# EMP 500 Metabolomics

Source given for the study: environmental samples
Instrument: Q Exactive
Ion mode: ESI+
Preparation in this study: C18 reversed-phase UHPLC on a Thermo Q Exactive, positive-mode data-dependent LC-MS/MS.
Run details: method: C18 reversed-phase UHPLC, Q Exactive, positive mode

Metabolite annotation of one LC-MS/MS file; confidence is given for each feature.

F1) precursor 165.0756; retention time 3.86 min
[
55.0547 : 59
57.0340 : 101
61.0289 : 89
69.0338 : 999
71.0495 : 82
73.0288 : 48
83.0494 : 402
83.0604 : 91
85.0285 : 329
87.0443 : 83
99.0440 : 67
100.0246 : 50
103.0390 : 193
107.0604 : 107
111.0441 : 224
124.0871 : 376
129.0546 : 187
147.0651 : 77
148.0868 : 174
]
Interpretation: C6H13O5+; most likely C6H12O5 as [M+H]+. No structure assigned. Likely class: Organooxygen compounds. (p = 0.91).
Peak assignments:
  m/z 147.0651 C6H11O4+
  m/z 129.0546 C6H9O3+
  m/z 111.0441 C6H7O2+
  m/z 103.0390 C4H7O3+
  m/z 99.0440 C5H7O2+
  m/z 87.0443 C4H7O2+
  m/z 85.0285 C4H5O2+
  m/z 83.0494 C5H7O+
  m/z 73.0288 C3H5O2+
  m/z 71.0495 C4H7O+
  m/z 69.0338 C4H5O+
  m/z 61.0289 C2H5O2+
  m/z 57.0340 C3H5O+
  m/z 55.0547 C4H7+
Candidates, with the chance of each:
  0.06 1,5-anhydro-glucitol, OCC1OCC(O)C(O)C1O as [M+H]+
  0.05 2-[(1R)-1,2-dihydroxyethyl]oxolane-3,4-diol, OCC(O)C1OCC(O)C1O as [M+H]+
  0.04 Mannitol, OCC(O)C(O)C(O)C(O)CO as [M+H-H2O]+
  0.04 Arabino-2-deoxyhexose, OCC1OC(O)CC(O)C1O as [M+H]+
  0.81 other

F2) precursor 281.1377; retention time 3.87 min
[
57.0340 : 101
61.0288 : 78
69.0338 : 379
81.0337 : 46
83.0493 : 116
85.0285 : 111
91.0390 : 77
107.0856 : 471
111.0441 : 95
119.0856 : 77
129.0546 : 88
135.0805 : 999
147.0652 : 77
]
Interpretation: Ion formula C15H21O5+; adduct and structure open. (p = 1.00).
Peak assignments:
  m/z 147.0652 C6H11O4+
  m/z 135.0805 C9H11O+
  m/z 129.0546 C6H9O3+
  m/z 119.0856 C9H11+
  m/z 111.0441 C6H7O2+
  m/z 107.0856 C8H11+
  m/z 91.0390 C3H7O3+
  m/z 85.0285 C4H5O2+
  m/z 83.0493 C5H7O+
  m/z 81.0337 C5H5O+
  m/z 69.0338 C4H5O+
  m/z 61.0288 C2H5O2+
  m/z 57.0340 C3H5O+
Candidates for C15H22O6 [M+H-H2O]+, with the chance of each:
  0.27 Cc1ccc(C2OC(CO)C(O)C(C(O)CO)O2)cc1C
  0.09 Cc1ccc(C2OCC(O)C(C(O)C(O)CO)O2)cc1C
  0.07 Cc1ccc(C2OCC(O)C(C(O)C(O)CO)O2)c(C)c1
  0.57 other

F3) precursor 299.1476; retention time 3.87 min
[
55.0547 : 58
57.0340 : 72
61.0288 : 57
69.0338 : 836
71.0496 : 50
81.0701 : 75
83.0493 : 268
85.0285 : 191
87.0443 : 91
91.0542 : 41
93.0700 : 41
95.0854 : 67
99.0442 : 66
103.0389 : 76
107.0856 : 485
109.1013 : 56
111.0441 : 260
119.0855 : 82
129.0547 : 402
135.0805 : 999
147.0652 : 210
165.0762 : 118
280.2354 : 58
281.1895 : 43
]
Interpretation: C15H23O6+; most likely C15H22O6 as [M+H]+. No structure assigned. (p = 0.98).
Peak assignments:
  m/z 165.0762 C6H13O5+
  m/z 147.0652 C6H11O4+
  m/z 135.0805 C9H11O+
  m/z 129.0547 C6H9O3+
  m/z 119.0855 C9H11+
  m/z 111.0441 C6H7O2+
  m/z 109.1013 C8H13+
  m/z 107.0856 C8H11+
  m/z 103.0389 C4H7O3+
  m/z 99.0442 C5H7O2+
  m/z 95.0854 C7H11+
  m/z 93.0700 C7H9+
  m/z 91.0542 C7H7+
  m/z 87.0443 C4H7O2+
  m/z 85.0285 C4H5O2+
  m/z 83.0493 C5H7O+
  m/z 81.0701 C6H9+
  m/z 71.0496 C4H7O+
  m/z 69.0338 C4H5O+
  m/z 61.0288 C2H5O2+
  m/z 57.0340 C3H5O+
  m/z 55.0547 C4H7+
Candidates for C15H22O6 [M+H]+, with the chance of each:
  0.14 Cc1ccc(C2OCC(O)C(C(O)C(O)CO)O2)cc1C
  0.11 Cc1ccc(C2OC(CO)C(O)C(C(O)CO)O2)cc1C
  0.05 Cc1ccc(C2OCC(O)C(C(O)C(O)CO)O2)c(C)c1
  0.70 other

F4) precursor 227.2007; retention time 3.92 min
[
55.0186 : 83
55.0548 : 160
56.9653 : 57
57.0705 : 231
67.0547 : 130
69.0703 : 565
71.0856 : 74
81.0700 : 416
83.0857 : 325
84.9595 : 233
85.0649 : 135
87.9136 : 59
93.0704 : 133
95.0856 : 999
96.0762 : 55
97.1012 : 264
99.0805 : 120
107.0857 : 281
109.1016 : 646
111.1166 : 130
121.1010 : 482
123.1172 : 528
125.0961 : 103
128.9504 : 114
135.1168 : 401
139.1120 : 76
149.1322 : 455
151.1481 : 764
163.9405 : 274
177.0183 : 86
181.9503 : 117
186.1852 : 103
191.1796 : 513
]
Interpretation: Ion formula C14H27O2+; adduct and structure open. (p = 1.00).
Peak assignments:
  m/z 191.1796 C14H23+
  m/z 151.1481 C11H19+
  m/z 149.1322 C11H17+
  m/z 139.1120 C9H15O+
  m/z 125.0961 C8H13O+
  m/z 123.1172 C9H15+
  m/z 121.1010 C9H13+
  m/z 111.1166 C8H15+
  m/z 109.1016 C8H13+
  m/z 107.0857 C8H11+
  m/z 99.0805 C6H11O+
  m/z 97.1012 C7H13+
  m/z 95.0856 C7H11+
  m/z 93.0704 C7H9+
  m/z 85.0649 C5H9O+
  m/z 83.0857 C6H11+
  m/z 81.0700 C6H9+
  m/z 71.0856 C5H11+
  m/z 69.0703 C5H9+
  m/z 67.0547 C5H7+
  m/z 57.0705 C4H9+
  m/z 55.0548 C4H7+
  m/z 55.0186 C3H3O+

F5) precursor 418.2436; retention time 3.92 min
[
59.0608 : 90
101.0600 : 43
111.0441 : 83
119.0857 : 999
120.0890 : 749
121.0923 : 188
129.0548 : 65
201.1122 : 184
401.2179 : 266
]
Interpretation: Ion formula C20H36NO8+; adduct and structure open. Another ion of the same compound would help confirm this. (p = 0.93).
Peak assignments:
  m/z 401.2179 C20H33O8+
  m/z 201.1122 C10H17O4+
  m/z 129.0548 C6H9O3+
  m/z 119.0857 C9H11+
  m/z 111.0441 C6H7O2+
  m/z 101.0600 C5H9O2+
